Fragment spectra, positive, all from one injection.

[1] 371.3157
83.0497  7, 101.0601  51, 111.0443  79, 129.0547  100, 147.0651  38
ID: [M+H]+ of Di(2-ethylhexyl) adipate (C22H42O4); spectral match. CCCCC(CC)COC(=O)CCCCC(=O)OCC(CC)CCCC Regioisomers cannot be ruled out by MS2. Elutes at 7.9 min.
Fragment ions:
- 83.0497 C5H7O+
- 101.0601 C5H9O2+
- 111.0443 C6H7O2+
- 129.0547 C6H9O3+
- 147.0651 C6H11O4+

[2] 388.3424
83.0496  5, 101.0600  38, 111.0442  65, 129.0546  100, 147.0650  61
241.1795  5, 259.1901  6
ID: Ion formula C22H46NO4+; adduct and structure open. Class: Fatty Acyls. Elutes at 7.9 min.
Fragment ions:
- 83.0496 C5H7O+
- 101.0600 C5H9O2+
- 111.0442 C6H7O2+
- 129.0546 C6H9O3+
- 147.0650 C6H11O4+
- 259.1901 C14H27O4+ (C8H19N lost)

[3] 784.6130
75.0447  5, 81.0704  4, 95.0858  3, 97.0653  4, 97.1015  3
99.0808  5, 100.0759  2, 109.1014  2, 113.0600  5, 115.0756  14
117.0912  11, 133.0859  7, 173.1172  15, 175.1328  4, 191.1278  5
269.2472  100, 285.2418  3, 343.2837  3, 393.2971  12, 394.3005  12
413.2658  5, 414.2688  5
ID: Unassigned. Elutes at 7.9 min.

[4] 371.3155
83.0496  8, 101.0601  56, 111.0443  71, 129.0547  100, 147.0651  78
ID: Putatively Di(2-ethylhexyl) adipate (C22H42O4, [M+H]+): CCCCC(CC)COC(=O)CCCCC(=O)OCC(CC)CCCC. Elutes at 8.0 min.
Fragment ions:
- 83.0496 C5H7O+
- 101.0601 C5H9O2+
- 111.0443 C6H7O2+
- 129.0547 C6H9O3+
- 147.0651 C6H11O4+

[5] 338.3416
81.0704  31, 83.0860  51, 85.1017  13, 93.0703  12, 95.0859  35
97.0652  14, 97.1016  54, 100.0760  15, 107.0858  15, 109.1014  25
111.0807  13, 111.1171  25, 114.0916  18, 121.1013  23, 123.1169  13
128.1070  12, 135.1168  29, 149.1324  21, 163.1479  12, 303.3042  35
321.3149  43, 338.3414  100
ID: Ion formula C22H44NO+; adduct and structure open. Class: Fatty Acyls. Elutes at 8.0 min.
Fragment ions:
- 81.0704 C6H9+
- 83.0860 C6H11+
- 85.1017 C6H13+
- 93.0703 C7H9+
- 95.0859 C7H11+
- 97.0652 C6H9O+
- 97.1016 C7H13+
- 100.0760 C5H10NO+
- 107.0858 C8H11+
- 109.1014 C8H13+
- 111.0807 C7H11O+
- 111.1171 C8H15+
- 114.0916 C6H12NO+
- 121.1013 C9H13+
- 123.1169 C9H15+
- 128.1070 C7H14NO+
- 135.1168 C10H15+
- 149.1324 C11H17+ (C11H27NO lost)
- 163.1479 C12H19+ (C10H25NO lost)
- 303.3042 C22H39+ (H2O + NH3 lost)
- 321.3149 C22H41O+ (NH3 lost)
- 338.3414 C22H44NO+ precursor

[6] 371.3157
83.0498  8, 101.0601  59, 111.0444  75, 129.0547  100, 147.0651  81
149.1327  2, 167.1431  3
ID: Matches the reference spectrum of Di(2-ethylhexyl) adipate. Formula C22H42O4, ion [M+H]+, structure CCCCC(CC)COC(=O)CCCCC(=O)OCC(CC)CCCC. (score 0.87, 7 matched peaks). Elutes at 8.0 min.
Fragment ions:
- 83.0498 C5H7O+
- 101.0601 C5H9O2+
- 111.0444 C6H7O2+
- 129.0547 C6H9O3+
- 147.0651 C6H11O4+

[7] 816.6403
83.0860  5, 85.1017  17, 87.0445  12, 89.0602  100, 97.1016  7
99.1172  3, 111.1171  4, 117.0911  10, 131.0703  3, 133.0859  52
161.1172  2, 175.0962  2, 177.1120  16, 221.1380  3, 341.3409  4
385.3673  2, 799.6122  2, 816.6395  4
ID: C42H90NO13+; most likely C42H86O13 as [M+NH4]+. No structure assigned. Class: Organooxygen compounds. Elutes at 8.2 min.
Fragment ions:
- 83.0860 C6H11+
- 85.1017 C6H13+
- 87.0445 C4H7O2+
- 89.0602 C4H9O2+
- 97.1016 C7H13+
- 117.0911 C6H13O2+
- 133.0859 C6H13O3+
- 177.1120 C8H17O4+
- 816.6395 C42H90NO13+ precursor
Candidates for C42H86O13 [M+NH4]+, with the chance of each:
- CCCCCCCCCCCCCCCCCCOCCOCCOCCOCCOCCOCCOCCOCCOCCOCCOCCOCCO (30%)
- other (70%)

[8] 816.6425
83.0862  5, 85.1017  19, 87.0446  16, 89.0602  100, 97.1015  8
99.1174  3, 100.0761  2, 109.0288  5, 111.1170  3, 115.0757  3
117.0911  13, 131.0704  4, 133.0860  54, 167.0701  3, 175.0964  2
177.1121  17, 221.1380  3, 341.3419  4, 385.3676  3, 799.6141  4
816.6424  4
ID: C42H90NO13+; most likely C42H86O13 as [M+NH4]+. No structure assigned. Class: Organooxygen compounds. Elutes at 8.3 min.
Fragment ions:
- 83.0862 C6H11+
- 85.1017 C6H13+
- 87.0446 C4H7O2+
- 89.0602 C4H9O2+
- 97.1015 C7H13+
- 109.0288 C6H5O2+
- 117.0911 C6H13O2+
- 133.0860 C6H13O3+
- 177.1121 C8H17O4+
- 341.3419 C22H45O2+
- 816.6424 C42H90NO13+ precursor
Candidates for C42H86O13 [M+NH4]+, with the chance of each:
- CCCCCCCCCCCCCCCCCCOCCOCCOCCOCCOCCOCCOCCOCCOCCOCCOCCOCCO (30%)
- other (70%)

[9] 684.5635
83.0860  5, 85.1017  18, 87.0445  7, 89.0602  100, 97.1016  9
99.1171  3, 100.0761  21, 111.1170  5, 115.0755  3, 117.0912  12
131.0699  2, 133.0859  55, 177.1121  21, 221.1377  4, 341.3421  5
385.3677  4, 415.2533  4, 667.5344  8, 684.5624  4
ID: Ion formula C36H78NO10+; adduct and structure open. Class: Organooxygen compounds. Elutes at 8.4 min.
Fragment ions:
- 83.0860 C6H11+
- 85.1017 C6H13+
- 87.0445 C4H7O2+
- 97.1016 C7H13+
- 111.1170 C8H15+
- 117.0912 C6H13O2+
- 341.3421 C22H45O2+
- 415.2533 C18H39O10+
- 667.5344 C36H75O10+ (NH3 lost)
- 684.5624 C36H78NO10+ precursor

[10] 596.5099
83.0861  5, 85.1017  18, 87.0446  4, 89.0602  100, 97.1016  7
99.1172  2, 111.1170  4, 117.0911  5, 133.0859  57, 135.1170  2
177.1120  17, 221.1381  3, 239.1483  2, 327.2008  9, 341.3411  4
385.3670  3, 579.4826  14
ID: C32H70NO8+; most likely C32H66O8 as [M+NH4]+. No structure assigned. Class: Organooxygen compounds. Elutes at 8.4 min.
Fragment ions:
- 83.0861 C6H11+
- 85.1017 C6H13+
- 87.0446 C4H7O2+
- 97.1016 C7H13+
- 111.1170 C8H15+
- 117.0911 C6H13O2+
- 327.2008 C14H31O8+
- 579.4826 C32H67O8+ (NH3 lost)
Candidates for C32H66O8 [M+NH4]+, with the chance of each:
- CCCCCCCCCCCCCCCCCCOCCOCCOCCOCCOCCOCCOCCO (51%)
- other (49%)

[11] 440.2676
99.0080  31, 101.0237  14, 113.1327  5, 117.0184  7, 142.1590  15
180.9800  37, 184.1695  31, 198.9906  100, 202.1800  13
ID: Ion formula C20H42NO7S+; adduct and structure open. Class: Fatty Acyls. Elutes at 8.5 min.
Fragment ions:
- 99.0080 C4H3O3+
- 101.0237 C4H5O3+
- 113.1327 C8H17+
- 117.0184 C4H5O4+
- 180.9800 C4H5O6S+
- 184.1695 C11H22NO+
- 198.9906 C4H7O7S+
- 202.1800 C11H24NO2+

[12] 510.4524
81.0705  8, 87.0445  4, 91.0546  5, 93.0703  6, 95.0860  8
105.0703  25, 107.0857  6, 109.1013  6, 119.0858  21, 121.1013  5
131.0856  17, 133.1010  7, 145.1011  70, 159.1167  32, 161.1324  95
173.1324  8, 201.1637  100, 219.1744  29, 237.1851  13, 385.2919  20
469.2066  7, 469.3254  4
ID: C31H60NO4+; most likely C31H56O4 as [M+NH4]+. No structure assigned. Elutes at 8.7 min.
Fragment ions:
- 81.0705 C6H9+
- 91.0546 C7H7+
- 93.0703 C7H9+
- 95.0860 C7H11+
- 105.0703 C8H9+
- 107.0857 C8H11+
- 109.1013 C8H13+
- 119.0858 C9H11+
- 121.1013 C9H13+
- 131.0856 C10H11+
- 133.1010 C10H13+
- 145.1011 C11H13+
- 159.1167 C12H15+
- 161.1324 C12H17+
- 173.1324 C13H17+
- 201.1637 C15H21+
- 219.1744 C15H23O+
- 237.1851 C15H25O2+

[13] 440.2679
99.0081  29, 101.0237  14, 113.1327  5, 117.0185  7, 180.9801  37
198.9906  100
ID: Level 3: C20H38O7S | [M+NH4]+ | Docusate or isomer | CCCCC(CC)COC(=O)CC(C(=O)OCC(CC)CCCC)S(=O)(=O)O. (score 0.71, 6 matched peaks). Elutes at 8.8 min.
Fragment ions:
- 99.0081 C4H3O3+
- 101.0237 C4H5O3+
- 117.0185 C4H5O4+
- 180.9801 C4H5O6S+
- 198.9906 C4H7O7S+

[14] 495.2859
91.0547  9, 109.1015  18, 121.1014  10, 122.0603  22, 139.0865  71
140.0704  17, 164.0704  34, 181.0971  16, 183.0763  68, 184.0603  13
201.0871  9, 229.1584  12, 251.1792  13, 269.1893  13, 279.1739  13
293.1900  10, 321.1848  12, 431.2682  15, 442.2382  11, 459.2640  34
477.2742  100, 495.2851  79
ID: C29H39N2O5+; most likely C29H38N2O5 as [M+H]+. No structure assigned. Elutes at 8.9 min.
Fragment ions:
- 91.0547 C7H7+
- 109.1015 C8H13+
- 121.1014 C9H13+
- 122.0603 C7H8NO+
- 139.0865 C7H11N2O+
- 140.0704 C7H10NO2+
- 164.0704 C9H10NO2+
- 181.0971 C9H13N2O2+
- 183.0763 C8H11N2O3+
- 184.0603 C8H10NO4+
- 201.0871 C8H13N2O4+
- 229.1584 C16H21O+
- 251.1792 C19H23+
- 269.1893 C19H25O+
- 279.1739 C20H23O+
- 293.1900 C21H25O+
- 321.1848 C22H25O2+ (C7H14N2O3 lost)
- 431.2682 C28H35N2O2+ (CH2O2 + H2O lost)
- 442.2382 C29H32NO3+ (2 H2O + NH3 lost)
- 459.2640 C29H35N2O3+ (2 H2O lost)
- 477.2742 C29H37N2O4+ (H2O lost)
- 495.2851 C29H39N2O5+ precursor

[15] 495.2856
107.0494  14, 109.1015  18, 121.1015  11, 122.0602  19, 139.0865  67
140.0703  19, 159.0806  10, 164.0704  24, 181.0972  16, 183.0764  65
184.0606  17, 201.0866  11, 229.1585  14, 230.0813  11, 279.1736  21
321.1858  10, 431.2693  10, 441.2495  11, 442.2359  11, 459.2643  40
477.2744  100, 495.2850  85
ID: C29H39N2O5+; most likely C29H38N2O5 as [M+H]+. No structure assigned. Elutes at 9.0 min.
Fragment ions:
- 107.0494 C7H7O+
- 109.1015 C8H13+
- 121.1015 C9H13+
- 122.0602 C7H8NO+
- 139.0865 C7H11N2O+
- 140.0703 C7H10NO2+
- 159.0806 C11H11O+
- 164.0704 C9H10NO2+
- 181.0972 C9H13N2O2+
- 183.0764 C8H11N2O3+
- 184.0606 C8H10NO4+
- 201.0866 C8H13N2O4+
- 229.1585 C16H21O+
- 230.0813 C13H12NO3+
- 279.1736 C20H23O+
- 321.1858 C22H25O2+ (C7H14N2O3 lost)
- 431.2693 C28H35N2O2+ (CH2O2 + H2O lost)
- 441.2495 C26H35NO5+•
- 442.2359 C29H32NO3+ (2 H2O + NH3 lost)
- 459.2643 C29H35N2O3+ (2 H2O lost)
- 477.2744 C29H37N2O4+ (H2O lost)
- 495.2850 C29H39N2O5+ precursor
Candidates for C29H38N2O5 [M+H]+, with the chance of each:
- CCC1C(C)CC2C3CC4=CCC(=O)c5c(O)[nH]c(c5O)CCCNC(=O)C=CCC4C3C3OC3C12 (11%)
- other (89%)

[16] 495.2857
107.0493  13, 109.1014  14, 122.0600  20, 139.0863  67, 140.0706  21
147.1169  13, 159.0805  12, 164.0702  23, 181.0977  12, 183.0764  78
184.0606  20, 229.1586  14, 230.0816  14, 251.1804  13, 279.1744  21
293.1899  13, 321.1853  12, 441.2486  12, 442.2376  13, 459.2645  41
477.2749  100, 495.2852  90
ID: C29H39N2O5+; most likely C29H38N2O5 as [M+H]+. No structure assigned. Elutes at 9.2 min.
Fragment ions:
- 107.0493 C7H7O+
- 109.1014 C8H13+
- 122.0600 C7H8NO+
- 139.0863 C7H11N2O+
- 140.0706 C7H10NO2+
- 147.1169 C11H15+
- 159.0805 C11H11O+
- 164.0702 C9H10NO2+
- 181.0977 C9H13N2O2+
- 183.0764 C8H11N2O3+
- 184.0606 C8H10NO4+
- 229.1586 C16H21O+
- 230.0816 C13H12NO3+
- 251.1804 C19H23+
- 279.1744 C20H23O+
- 293.1899 C21H25O+
- 321.1853 C22H25O2+ (C7H14N2O3 lost)
- 441.2486 C26H35NO5+•
- 442.2376 C29H32NO3+ (2 H2O + NH3 lost)
- 459.2645 C29H35N2O3+ (2 H2O lost)
- 477.2749 C29H37N2O4+ (H2O lost)
- 495.2852 C29H39N2O5+ precursor

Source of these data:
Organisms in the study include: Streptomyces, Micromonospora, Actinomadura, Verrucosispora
Acquired on: Q Exactive
Study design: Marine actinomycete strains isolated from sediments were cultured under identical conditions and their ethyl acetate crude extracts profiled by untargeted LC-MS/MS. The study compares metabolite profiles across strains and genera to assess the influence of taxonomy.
Strain: PTE-010
Method: Q Exactive, C18, positive mode
Time: 7 days
Medium: medium A1
Material: bacterial culture crude extract
Extract: ethyl acetate
Dataset: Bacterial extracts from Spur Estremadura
